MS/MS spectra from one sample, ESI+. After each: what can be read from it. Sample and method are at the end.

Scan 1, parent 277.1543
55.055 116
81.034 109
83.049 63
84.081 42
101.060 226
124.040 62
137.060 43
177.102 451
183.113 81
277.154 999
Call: Likely formula C15H20N2O3 ([M+H]+, ion C15H21N2O3+). It comes off at 0.4 min.
Peaks:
  m/z 277.154 C15H21N2O3+ (precursor)
  m/z 183.113 C9H15N2O2+ (loss of C6H6O)
  m/z 177.102 C10H13N2O+
  m/z 137.060 C8H9O2+
  m/z 124.040 C6H6NO2+
  m/z 101.060 C5H9O2+
  m/z 84.081 C5H10N+
  m/z 83.049 C5H7O+
  m/z 81.034 C5H5O+
  m/z 55.055 C4H7+

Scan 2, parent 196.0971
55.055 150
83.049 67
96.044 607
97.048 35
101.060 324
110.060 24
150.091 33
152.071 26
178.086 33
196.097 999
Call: Ion formula C10H14NO3+; adduct and structure open. It comes off at 0.3 min.
Peaks:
  m/z 196.097 C10H14NO3+ (precursor)
  m/z 178.086 C10H12NO2+ (loss of H2O)
  m/z 152.071 C8H10NO2+ (loss of C2H4O)
  m/z 150.091 C9H12NO+ (loss of CH2O2)
  m/z 101.060 C5H9O2+ (loss of C5H5NO)
  m/z 96.044 C5H6NO+
  m/z 83.049 C5H7O+
  m/z 55.055 C4H7+
Candidates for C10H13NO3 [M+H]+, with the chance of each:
  5-(4-oxo-1-pyridinyl)pentanoic acid, O=C(O)CCCCn1ccc(=O)cc1 14%
  O=C([O-])CCCC[n+]1cccc(O)c1 (in silico) 3%
  none of these 83%

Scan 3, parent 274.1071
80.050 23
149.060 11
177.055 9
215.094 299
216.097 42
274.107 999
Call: Tentative composition C15H16NO4+. It comes off at 0.4 min.
Peaks:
  m/z 274.107 C15H16NO4+ (precursor)
  m/z 215.094 C13H13NO2+•
  m/z 80.050 C5H6N+

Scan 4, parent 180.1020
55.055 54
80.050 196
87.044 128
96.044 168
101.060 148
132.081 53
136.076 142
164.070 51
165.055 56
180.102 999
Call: Ion formula C10H14NO2+; adduct and structure open. It comes off at 0.3 min.
Peaks:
  m/z 180.102 C10H14NO2+ (precursor)
  m/z 164.070 C9H10NO2+ (loss of CH4)
  m/z 136.076 C8H10NO+ (loss of C2H4O)
  m/z 132.081 C9H10N+ (loss of CH4O2)
  m/z 101.060 C5H9O2+ (loss of C5H5N)
  m/z 96.044 C5H6NO+ (loss of C5H8O)
  m/z 87.044 C4H7O2+ (loss of C6H7N)
  m/z 80.050 C5H6N+
  m/z 55.055 C4H7+
Candidates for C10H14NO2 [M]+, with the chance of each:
  carboxybutylpyridinium, O=C(O)CCCC[n+]1ccccc1 26%
  none of these 74%

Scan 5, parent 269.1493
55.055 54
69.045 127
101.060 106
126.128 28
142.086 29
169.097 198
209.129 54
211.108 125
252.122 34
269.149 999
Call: Tentative composition C13H21N2O4+. It comes off at 0.5 min.
Peaks:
  m/z 269.149 C13H21N2O4+ (precursor)
  m/z 252.122 C13H18NO4+ (loss of NH3)
  m/z 211.108 C10H15N2O3+ (loss of C3H6O)
  m/z 209.129 C11H17N2O2+ (loss of C2H4O2)
  m/z 169.097 C8H13N2O2+
  m/z 142.086 C7H12NO2+
  m/z 126.128 C8H16N+
  m/z 101.060 C5H9O2+
  m/z 69.045 C3H5N2+
  m/z 55.055 C4H7+

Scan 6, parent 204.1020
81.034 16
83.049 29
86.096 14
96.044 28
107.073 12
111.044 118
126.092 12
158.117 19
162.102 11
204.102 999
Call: Ion formula C12H14NO2+; adduct and structure open. It comes off at 0.4 min.
Peaks:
  m/z 204.102 C12H14NO2+ (precursor)
  m/z 111.044 C6H7O2+ (loss of C6H7N)
  m/z 96.044 C5H6NO+
  m/z 83.049 C5H7O+
  m/z 81.034 C5H5O+

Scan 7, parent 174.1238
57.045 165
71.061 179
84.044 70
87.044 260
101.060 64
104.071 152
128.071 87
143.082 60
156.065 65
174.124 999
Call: Likely formula C7H15N3O2 ([M+H]+, ion C7H16N3O2+). It comes off at 0.4 min.
Peaks:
  m/z 174.124 C7H16N3O2+ (precursor)
  m/z 143.082 C6H11N2O2+ (loss of CH5N)
  m/z 128.071 C6H10NO2+ (loss of CH6N2)
  m/z 104.071 C4H10NO2+ (loss of C3H6N2)
  m/z 101.060 C5H9O2+ (loss of C2H7N3)
  m/z 87.044 C4H7O2+ (loss of C3H9N3)
  m/z 84.044 C4H6NO+ (loss of C3H10N2O)
  m/z 71.061 C3H7N2+
  m/z 57.045 C2H5N2+
Candidates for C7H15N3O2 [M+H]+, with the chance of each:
  CN=C(NC)NCCCC(=O)O (in silico) 22%
  none of these 78%

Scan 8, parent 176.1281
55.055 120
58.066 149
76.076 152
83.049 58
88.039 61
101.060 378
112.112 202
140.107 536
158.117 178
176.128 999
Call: Likely formula C8H17NO3 ([M+H]+, ion C8H18NO3+). It comes off at 0.3 min.
Peaks:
  m/z 176.128 C8H18NO3+ (precursor)
  m/z 158.117 C8H16NO2+ (loss of H2O)
  m/z 140.107 C8H14NO+ (loss of 2 H2O)
  m/z 112.112 C7H14N+ (loss of CH2O2 + H2O)
  m/z 101.060 C5H9O2+ (loss of C3H9NO)
  m/z 88.039 C3H6NO2+ (loss of C5H12O)
  m/z 83.049 C5H7O+ (loss of C3H11NO2)
  m/z 76.076 C3H10NO+
  m/z 58.066 C3H8N+
  m/z 55.055 C4H7+
Candidates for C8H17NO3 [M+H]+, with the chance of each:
  5-(2-hydroxypropylamino)pentanoic acid, CC(O)CNCCCCC(=O)O 33%
  5-(1-hydroxypropan-2-ylamino)pentanoic acid, CC(CO)NCCCCC(=O)O 6%
  none of these 61%

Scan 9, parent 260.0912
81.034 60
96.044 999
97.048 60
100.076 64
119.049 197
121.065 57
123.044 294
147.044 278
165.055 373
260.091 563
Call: Ion formula C14H14NO4+; adduct and structure open. It comes off at 0.6 min.
Peaks:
  m/z 260.091 C14H14NO4+ (precursor)
  m/z 165.055 C9H9O3+ (loss of C5H5NO)
  m/z 147.044 C9H7O2+
  m/z 123.044 C7H7O2+
  m/z 121.065 C8H9O+
  m/z 119.049 C8H7O+
  m/z 96.044 C5H6NO+
  m/z 81.034 C5H5O+

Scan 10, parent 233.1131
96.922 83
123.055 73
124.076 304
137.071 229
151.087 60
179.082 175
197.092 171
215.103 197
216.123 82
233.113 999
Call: Likely formula C9H16N2O5 ([M+H]+, ion C9H17N2O5+). It comes off at 0.3 min.
Peaks:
  m/z 233.113 C9H17N2O5+ (precursor)
  m/z 215.103 C9H15N2O4+ (loss of H2O)
  m/z 197.092 C9H13N2O3+ (loss of 2 H2O)
  m/z 179.082 C9H11N2O2+ (loss of 3 H2O)
  m/z 151.087 C8H11N2O+ (loss of CH6O4)
  m/z 137.071 C7H9N2O+ (loss of C2H8O4)
  m/z 124.076 C7H10NO+
  m/z 123.055 C6H7N2O+
Candidates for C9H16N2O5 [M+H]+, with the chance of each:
  CC(O)c1ncc(C(O)C(O)C(O)CO)[nH]1 44%
  none of these 56%

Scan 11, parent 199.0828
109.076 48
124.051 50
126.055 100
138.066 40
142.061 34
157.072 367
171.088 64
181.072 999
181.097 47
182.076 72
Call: Likely formula C7H10N4O3 ([M+H]+, ion C7H11N4O3+). Likely class: Organonitrogen compounds. It comes off at 0.3 min.
Peaks:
  m/z 181.072 C7H9N4O2+ (loss of H2O)
  m/z 171.088 C6H11N4O2+ (loss of CO)
  m/z 157.072 C5H9N4O2+ (loss of C2H2O)
  m/z 138.066 C6H8N3O+ (loss of CH3NO2)
  m/z 126.055 C6H8NO2+ (loss of CH3N3O)
  m/z 124.051 C5H6N3O+ (loss of C2H5NO2)
  m/z 109.076 C6H9N2+ (loss of CH2N2O3)
Candidates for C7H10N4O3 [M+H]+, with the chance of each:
  5-Acetylamino-6-amino-3-methyluracil, CC(=O)Nc1c(N)[nH]c(=O)n(C)c1=O 30%
  6-amino-5[N-methylformylamino]-1-methyluracil, CC(=O)Nc1c(O)nc(=O)n(C)c1N 5%
  Cn1c(=O)[nH]c(N)c(NCC=O)c1=O 5%
  6-Amino-5-formamido-1,3-dimethyluracil, Cn1c(N)c(NC=O)c(=O)n(C)c1=O 3%
  none of these 57%

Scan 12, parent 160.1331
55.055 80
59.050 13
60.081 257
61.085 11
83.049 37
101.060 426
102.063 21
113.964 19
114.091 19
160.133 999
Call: Ion formula C8H18NO2+; adduct and structure open. It comes off at 0.3 min.
Peaks:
  m/z 160.133 C8H18NO2+ (precursor)
  m/z 114.091 C6H12NO+ (loss of C2H6O)
  m/z 101.060 C5H9O2+ (loss of C3H9N)
  m/z 83.049 C5H7O+ (loss of C3H11NO)
  m/z 60.081 C3H10N+
  m/z 55.055 C4H7+

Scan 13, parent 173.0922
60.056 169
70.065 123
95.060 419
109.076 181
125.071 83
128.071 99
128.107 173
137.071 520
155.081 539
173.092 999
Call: Ion formula C7H13N2O3+; adduct and structure open. It comes off at 0.2 min.
Peaks:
  m/z 173.092 C7H13N2O3+ (precursor)
  m/z 155.081 C7H11N2O2+ (loss of H2O)
  m/z 137.071 C7H9N2O+ (loss of 2 H2O)
  m/z 128.071 C6H10NO2+ (loss of CH3NO)
  m/z 125.071 C6H9N2O+ (loss of CH4O2)
  m/z 109.076 C6H9N2+ (loss of CH2O2 + H2O)
  m/z 95.060 C5H7N2+ (loss of C2H6O3)
  m/z 70.065 C4H8N+

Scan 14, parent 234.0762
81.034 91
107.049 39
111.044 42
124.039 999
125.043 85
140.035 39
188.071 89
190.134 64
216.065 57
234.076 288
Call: Ion formula C12H12NO4+; adduct and structure open. It comes off at 0.5 min.
Peaks:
  m/z 234.076 C12H12NO4+ (precursor)
  m/z 216.065 C12H10NO3+ (loss of H2O)
  m/z 188.071 C11H10NO2+ (loss of CH2O2)
  m/z 124.039 C6H6NO2+
  m/z 111.044 C6H7O2+
  m/z 81.034 C5H5O+

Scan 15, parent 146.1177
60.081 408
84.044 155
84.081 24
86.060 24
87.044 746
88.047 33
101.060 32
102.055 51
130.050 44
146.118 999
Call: Ion formula C7H16NO2+; adduct and structure open. It comes off at 0.3 min.
Peaks:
  m/z 146.118 C7H16NO2+ (precursor)
  m/z 102.055 C4H8NO2+ (loss of C3H8)
  m/z 101.060 C5H9O2+ (loss of C2H7N)
  m/z 87.044 C4H7O2+ (loss of C3H9N)
  m/z 84.044 C4H6NO+ (loss of C3H10O)
  m/z 60.081 C3H10N+ (loss of C4H6O2)

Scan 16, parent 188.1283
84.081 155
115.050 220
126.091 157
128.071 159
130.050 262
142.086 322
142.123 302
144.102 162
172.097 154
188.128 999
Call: Likely formula C9H17NO3 ([M+H]+, ion C9H18NO3+). It comes off at 0.3 min.
Peaks:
  m/z 188.128 C9H18NO3+ (precursor)
  m/z 172.097 C8H14NO3+ (loss of CH4)
  m/z 144.102 C7H14NO2+ (loss of C2H4O)
  m/z 142.123 C8H16NO+ (loss of CH2O2)
  m/z 142.086 C7H12NO2+ (loss of C2H6O)
  m/z 130.050 C5H8NO3+ (loss of C4H10)
  m/z 128.071 C6H10NO2+ (loss of C3H8O)
  m/z 126.091 C7H12NO+ (loss of C2H6O2)
  m/z 84.081 C5H10N+

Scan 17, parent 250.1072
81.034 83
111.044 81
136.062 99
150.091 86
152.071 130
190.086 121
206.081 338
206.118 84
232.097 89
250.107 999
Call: Ion formula C13H16NO4+; adduct and structure open. It comes off at 0.5 min.
Peaks:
  m/z 250.107 C13H16NO4+ (precursor)
  m/z 232.097 C13H14NO3+ (loss of H2O)
  m/z 206.118 C12H16NO2+ (loss of CO2)
  m/z 206.081 C11H12NO3+ (loss of C2H4O)
  m/z 190.086 C11H12NO2+ (loss of C2H4O2)
  m/z 152.071 C8H10NO2+ (loss of C5H6O2)
  m/z 150.091 C9H12NO+
  m/z 111.044 C6H7O2+
  m/z 81.034 C5H5O+

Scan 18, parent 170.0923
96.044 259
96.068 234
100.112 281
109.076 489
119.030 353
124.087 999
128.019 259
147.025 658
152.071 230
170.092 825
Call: Likely formula C7H11N3O2 ([M+H]+, ion C7H12N3O2+). It comes off at 0.2 min.
Peaks:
  m/z 170.092 C7H12N3O2+ (precursor)
  m/z 124.087 C6H10N3+ (loss of CH2O2)
  m/z 109.076 C6H9N2+ (loss of CH3NO2)
  m/z 96.044 C5H6NO+ (loss of C2H6N2O)

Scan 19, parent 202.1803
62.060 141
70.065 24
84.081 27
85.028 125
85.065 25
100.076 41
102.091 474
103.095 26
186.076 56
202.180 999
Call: C11H23NO2, [M+H]+: 4-Hydroxy-1-(2-hydroxyethyl)-2,2,6,6-tetramethylpiperidine or an isomer (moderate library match). CC1(C)CC(O)CC(C)(C)N1CCO. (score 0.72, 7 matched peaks). It comes off at 0.3 min.
Peaks:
  m/z 202.180 C11H24NO2+ (precursor)
  m/z 102.091 C5H12NO+
  m/z 85.065 C5H9O+
  m/z 84.081 C5H10N+
  m/z 62.060 C2H8NO+

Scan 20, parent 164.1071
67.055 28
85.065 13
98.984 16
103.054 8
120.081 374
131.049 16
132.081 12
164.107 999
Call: Ion formula C10H14NO+; adduct and structure open. It comes off at 0.5 min.
Peaks:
  m/z 164.107 C10H14NO+ (precursor)
  m/z 120.081 C8H10N+ (loss of C2H4O)
  m/z 67.055 C5H7+ (loss of C5H7NO)
Candidates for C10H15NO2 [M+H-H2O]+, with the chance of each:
  N-Phenyldiethanolamine, OCCN(CCO)c1ccccc1 18%
  none of these 82%

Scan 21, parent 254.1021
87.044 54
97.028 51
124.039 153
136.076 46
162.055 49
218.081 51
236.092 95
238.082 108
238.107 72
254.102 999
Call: Ion formula C12H16NO5+; adduct and structure open. It comes off at 0.3 min.
Peaks:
  m/z 254.102 C12H16NO5+ (precursor)
  m/z 236.092 C12H14NO4+ (loss of H2O)
  m/z 218.081 C12H12NO3+ (loss of 2 H2O)
  m/z 162.055 C9H8NO2+ (loss of C3H8O3)
  m/z 136.076 C8H10NO+
  m/z 124.039 C6H6NO2+
  m/z 97.028 C5H5O2+
  m/z 87.044 C4H7O2+

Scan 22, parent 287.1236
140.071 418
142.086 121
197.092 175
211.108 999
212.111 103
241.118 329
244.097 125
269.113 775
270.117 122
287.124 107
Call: Likely formula C12H18N2O6 ([M+H]+, ion C12H19N2O6+). It comes off at 0.4 min.
Peaks:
  m/z 287.124 C12H19N2O6+ (precursor)
  m/z 269.113 C12H17N2O5+ (loss of H2O)
  m/z 241.118 C11H17N2O4+ (loss of CH2O2)
  m/z 211.108 C10H15N2O3+ (loss of C2H4O3)
  m/z 197.092 C9H13N2O3+ (loss of C3H6O3)
  m/z 142.086 C7H12NO2+
  m/z 140.071 C7H10NO2+

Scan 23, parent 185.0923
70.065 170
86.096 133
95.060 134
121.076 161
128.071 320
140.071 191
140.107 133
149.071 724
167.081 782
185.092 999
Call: Likely formula C8H12N2O3 ([M+H]+, ion C8H13N2O3+). It comes off at 0.4 min.
Peaks:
  m/z 185.092 C8H13N2O3+ (precursor)
  m/z 167.081 C8H11N2O2+ (loss of H2O)
  m/z 149.071 C8H9N2O+ (loss of 2 H2O)
  m/z 140.071 C7H10NO2+ (loss of CH3NO)
  m/z 128.071 C6H10NO2+ (loss of C2H3NO)
  m/z 121.076 C7H9N2+ (loss of CH2O2 + H2O)
  m/z 95.060 C5H7N2+ (loss of C3H6O3)
  m/z 86.096 C5H12N+ (loss of C3HNO3)
  m/z 70.065 C4H8N+

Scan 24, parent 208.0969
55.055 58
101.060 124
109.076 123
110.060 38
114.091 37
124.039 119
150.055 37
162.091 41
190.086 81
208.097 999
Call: Ion formula C11H14NO3+; adduct and structure open. It comes off at 0.4 min.
Peaks:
  m/z 208.097 C11H14NO3+ (precursor)
  m/z 190.086 C11H12NO2+ (loss of H2O)
  m/z 162.091 C10H12NO+ (loss of CH2O2)
  m/z 150.055 C8H8NO2+ (loss of C3H6O)
  m/z 124.039 C6H6NO2+ (loss of C5H8O)
  m/z 110.060 C6H8NO+ (loss of C5H6O2)
  m/z 101.060 C5H9O2+
  m/z 55.055 C4H7+

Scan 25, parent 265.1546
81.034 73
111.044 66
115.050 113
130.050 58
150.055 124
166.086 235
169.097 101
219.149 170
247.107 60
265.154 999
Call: Likely formula C14H20N2O3 ([M+H]+, ion C14H21N2O3+). It comes off at 0.6 min.
Peaks:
  m/z 265.154 C14H21N2O3+ (precursor)
  m/z 219.149 C13H19N2O+ (loss of CH2O2)
  m/z 169.097 C8H13N2O2+ (loss of C6H8O)
  m/z 166.086 C9H12NO2+ (loss of C5H9NO)
  m/z 150.055 C8H8NO2+
  m/z 130.050 C5H8NO3+
  m/z 115.050 C4H7N2O2+
  m/z 111.044 C6H7O2+
  m/z 81.034 C5H5O+

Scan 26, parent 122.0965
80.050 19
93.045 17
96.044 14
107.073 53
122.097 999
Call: Likely formula C8H11N ([M+H]+, ion C8H12N+). It comes off at 0.3 min.
Peaks:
  m/z 122.097 C8H12N+ (precursor)
  m/z 107.073 C7H9N+•
  m/z 80.050 C5H6N+ (loss of C3H6)
Candidates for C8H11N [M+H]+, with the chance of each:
  N,N-Dimethylaniline, CN(C)c1ccccc1 30%
  2,4,6-Trimethylpyridine, Cc1cc(C)nc(C)c1 5%
  2-Ethyl-5-methylpyridine, CCc1ccc(C)cn1 4%
  none of these 61%

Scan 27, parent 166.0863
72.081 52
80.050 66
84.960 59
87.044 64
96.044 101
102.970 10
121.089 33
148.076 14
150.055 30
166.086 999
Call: Likely formula C9H11NO2 ([M+H]+, ion C9H12NO2+). It comes off at 0.3 min.
Peaks:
  m/z 166.086 C9H12NO2+ (precursor)
  m/z 150.055 C8H8NO2+ (loss of CH4)
  m/z 148.076 C9H10NO+ (loss of H2O)
  m/z 121.089 C8H11N+•
  m/z 96.044 C5H6NO+ (loss of C4H6O)
  m/z 87.044 C4H7O2+ (loss of C5H5N)
  m/z 80.050 C5H6N+ (loss of C4H6O2)
Candidates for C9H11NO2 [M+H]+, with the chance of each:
  4-(Dimethylamino)benzoic acid, CN(C)c1ccc(C(=O)O)cc1 17%
  none of these 83%

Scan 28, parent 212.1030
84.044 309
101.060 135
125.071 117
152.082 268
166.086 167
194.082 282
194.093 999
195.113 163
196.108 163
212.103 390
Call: Likely formula C9H13N3O3 ([M+H]+, ion C9H14N3O3+). It comes off at 0.4 min.
Peaks:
  m/z 212.103 C9H14N3O3+ (precursor)
  m/z 194.093 C9H12N3O2+ (loss of H2O)
  m/z 152.082 C7H10N3O+ (loss of C2H4O2)
  m/z 125.071 C6H9N2O+ (loss of C3H5NO2)
  m/z 101.060 C5H9O2+
  m/z 84.044 C4H6NO+

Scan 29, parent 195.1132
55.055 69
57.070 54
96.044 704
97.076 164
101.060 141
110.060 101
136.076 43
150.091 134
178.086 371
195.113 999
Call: Ion formula C10H15N2O2+; adduct and structure open. It comes off at 0.5 min.
Peaks:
  m/z 195.113 C10H15N2O2+ (precursor)
  m/z 178.086 C10H12NO2+ (loss of NH3)
  m/z 150.091 C9H12NO+ (loss of CH3NO)
  m/z 136.076 C8H10NO+ (loss of C2H5NO)
  m/z 110.060 C6H8NO+ (loss of C4H7NO)
  m/z 101.060 C5H9O2+ (loss of C5H6N2)
  m/z 97.076 C5H9N2+ (loss of C5H6O2)
  m/z 96.044 C5H6NO+ (loss of C5H9NO)
  m/z 57.070 C4H9+
  m/z 55.055 C4H7+

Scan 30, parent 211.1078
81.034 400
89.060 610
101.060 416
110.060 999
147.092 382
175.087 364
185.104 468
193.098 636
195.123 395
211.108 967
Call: No annotation. It comes off at 0.6 min.

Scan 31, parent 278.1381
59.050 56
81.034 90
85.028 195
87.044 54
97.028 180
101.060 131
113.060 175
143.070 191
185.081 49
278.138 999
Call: Ion formula C15H20NO4+; adduct and structure open. It comes off at 0.5 min.
Peaks:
  m/z 278.138 C15H20NO4+ (precursor)
  m/z 185.081 C9H13O4+ (loss of C6H7N)
  m/z 143.070 C7H11O3+
  m/z 113.060 C6H9O2+
  m/z 101.060 C5H9O2+
  m/z 97.028 C5H5O2+
  m/z 87.044 C4H7O2+
  m/z 85.028 C4H5O2+
  m/z 81.034 C5H5O+
  m/z 59.050 C3H7O+

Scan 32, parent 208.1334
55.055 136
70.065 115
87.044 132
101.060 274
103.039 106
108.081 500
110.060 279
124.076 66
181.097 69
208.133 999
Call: Ion formula C12H18NO2+; adduct and structure open. It comes off at 0.6 min.
Peaks:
  m/z 208.133 C12H18NO2+ (precursor)
  m/z 124.076 C7H10NO+ (loss of C5H8O)
  m/z 110.060 C6H8NO+ (loss of C6H10O)
  m/z 108.081 C7H10N+
  m/z 101.060 C5H9O2+
  m/z 87.044 C4H7O2+
  m/z 70.065 C4H8N+
  m/z 55.055 C4H7+

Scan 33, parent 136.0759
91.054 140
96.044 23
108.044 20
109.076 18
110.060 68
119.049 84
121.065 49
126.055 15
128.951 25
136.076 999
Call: Ion formula C8H10NO+; adduct and structure open. It comes off at 0.3 min.
Peaks:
  m/z 136.076 C8H10NO+ (precursor)
  m/z 119.049 C8H7O+ (loss of NH3)
  m/z 110.060 C6H8NO+ (loss of C2H2)
  m/z 108.044 C6H6NO+ (loss of C2H4)
  m/z 96.044 C5H6NO+ (loss of C3H4)
  m/z 91.054 C7H7+ (loss of CH3NO)

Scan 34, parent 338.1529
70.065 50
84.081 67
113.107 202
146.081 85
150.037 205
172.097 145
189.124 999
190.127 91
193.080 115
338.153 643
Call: Likely formula C16H23N3O3S ([M+H]+, ion C16H24N3O3S+). It comes off at 0.4 min.
Peaks:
  m/z 338.153 C16H24N3O3S+ (precursor)
  m/z 193.080 C10H13N2S+
  m/z 189.124 C8H17N2O3+
  m/z 172.097 C8H14NO3+
  m/z 150.037 C8H8NS+
  m/z 146.081 C6H12NO3+
  m/z 113.107 C6H13N2+
  m/z 84.081 C5H10N+
  m/z 70.065 C4H8N+

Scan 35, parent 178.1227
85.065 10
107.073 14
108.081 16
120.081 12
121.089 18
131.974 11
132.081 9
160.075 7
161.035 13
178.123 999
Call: Ion formula C11H16NO+; adduct and structure open. It comes off at 0.5 min.
Peaks:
  m/z 178.123 C11H16NO+ (precursor)
  m/z 132.081 C9H10N+ (loss of C2H6O)
  m/z 121.089 C8H11N+•
  m/z 120.081 C8H10N+ (loss of C3H6O)
  m/z 108.081 C7H10N+ (loss of C4H6O)
  m/z 107.073 C7H9N+•
  m/z 85.065 C5H9O+ (loss of C6H7N)

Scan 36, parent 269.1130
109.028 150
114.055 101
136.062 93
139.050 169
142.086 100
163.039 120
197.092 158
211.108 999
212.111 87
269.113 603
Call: Ion formula C12H17N2O5+; adduct and structure open. It comes off at 0.4 min.
Peaks:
  m/z 269.113 C12H17N2O5+ (precursor)
  m/z 211.108 C10H15N2O3+ (loss of C2H2O2)
  m/z 197.092 C9H13N2O3+ (loss of C3H4O2)
  m/z 163.039 C9H7O3+
  m/z 142.086 C7H12NO2+
  m/z 139.050 C6H7N2O2+
  m/z 114.055 C5H8NO2+
  m/z 109.028 C6H5O2+

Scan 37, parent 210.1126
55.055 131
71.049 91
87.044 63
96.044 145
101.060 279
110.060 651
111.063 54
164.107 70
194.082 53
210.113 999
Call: Ion formula C11H16NO3+; adduct and structure open. It comes off at 0.3 min.
Peaks:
  m/z 210.113 C11H16NO3+ (precursor)
  m/z 194.082 C10H12NO3+ (loss of CH4)
  m/z 164.107 C10H14NO+ (loss of CH2O2)
  m/z 110.060 C6H8NO+
  m/z 101.060 C5H9O2+
  m/z 96.044 C5H6NO+
  m/z 87.044 C4H7O2+
  m/z 71.049 C4H7O+
  m/z 55.055 C4H7+

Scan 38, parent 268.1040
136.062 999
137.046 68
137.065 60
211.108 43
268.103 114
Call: [M+H]+ of C10H13N5O4: Adenosine, Nc1ncnc2c1ncn2C1OC(CO)C(O)C1O. It comes off at 0.4 min.
Peaks:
  m/z 268.103 C10H14N5O4+ (precursor)
  m/z 137.046 C5H5N4O+
  m/z 136.062 C5H6N5+ protonated adenine
Candidates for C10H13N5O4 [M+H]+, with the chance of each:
  Adenosine, Nc1ncnc2c1ncn2C1OC(CO)C(O)C1O 91%
  none of these 9%

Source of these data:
Species: Homo sapiens
Acquired on: Q Exactive
Study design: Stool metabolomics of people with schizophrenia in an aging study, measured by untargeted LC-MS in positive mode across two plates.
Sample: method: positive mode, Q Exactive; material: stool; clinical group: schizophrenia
Data set: Schizophrenia and aging study
